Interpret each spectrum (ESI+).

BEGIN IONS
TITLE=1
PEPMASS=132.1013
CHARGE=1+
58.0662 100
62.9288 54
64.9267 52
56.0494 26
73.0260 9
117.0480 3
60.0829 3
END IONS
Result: Composition C6H14NO2+; not identified further. It comes off at 5.5 min.
Candidates, with the chance of each: 26% Beta-alanine betaine, C[N+](C)(C)CCC(=O)[O-] as [M]+; 6% Alanine betaine, CC(C(=O)[O-])[N+](C)(C)C as [M+H]+; 6% (3-hydroxy-2-oxopropyl)-trimethylazanium, C[N+](C)(C)CC(=O)CO as [M]+; 4% (2-methoxy-2-oxoethyl)-trimethylazanium, COC(=O)C[N+](C)(C)C as [M]+; 58% something else
Annotated peaks: m/z 56.0494 C3H6N+ (loss of C3H8O2); m/z 58.0662 C3H8N+ (loss of C3H6O2)

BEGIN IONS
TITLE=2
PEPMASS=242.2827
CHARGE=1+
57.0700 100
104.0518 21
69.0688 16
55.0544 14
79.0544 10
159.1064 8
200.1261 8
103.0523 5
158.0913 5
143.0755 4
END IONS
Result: Composition C16H36N+; not identified further. It comes off at 5.6 min.
Annotated peaks: m/z 55.0544 C4H7+ (loss of C12H29N); m/z 57.0700 C4H9+ (loss of C12H27N); m/z 69.0688 C5H9+ (loss of C11H27N)

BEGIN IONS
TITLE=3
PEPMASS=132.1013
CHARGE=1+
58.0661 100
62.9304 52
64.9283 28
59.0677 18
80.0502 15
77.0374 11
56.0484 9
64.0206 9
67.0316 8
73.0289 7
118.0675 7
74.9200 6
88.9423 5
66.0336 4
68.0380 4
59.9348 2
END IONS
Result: Composition C6H14NO2+; not identified further. It comes off at 5.6 min.
Candidates, with the chance of each: 26% Beta-alanine betaine, C[N+](C)(C)CCC(=O)[O-] as [M]+; 6% Alanine betaine, CC(C(=O)[O-])[N+](C)(C)C as [M+H]+; 6% (3-hydroxy-2-oxopropyl)-trimethylazanium, C[N+](C)(C)CC(=O)CO as [M]+; 4% (2-methoxy-2-oxoethyl)-trimethylazanium, COC(=O)C[N+](C)(C)C as [M]+; 58% something else
Annotated peaks: m/z 56.0484 C3H6N+ (loss of C3H8O2); m/z 58.0661 C3H8N+ (loss of C3H6O2); m/z 66.0336 C4H4N+ (loss of C2H10O2); m/z 73.0289 C3H5O2+ (loss of C3H9N); m/z 80.0502 C5H6N+ (loss of CH8O2)

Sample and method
Source given for the study: Marine sponges, algae and tunicates
Study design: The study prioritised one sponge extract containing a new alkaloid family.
Sample metadata: material: marine sponge n-BuOH extract; extract: n-BuOH partition of EtOH extract; method: UPLC-QTOF MS/MS, Agilent 6545
Dataset: Marine Specimens Lab
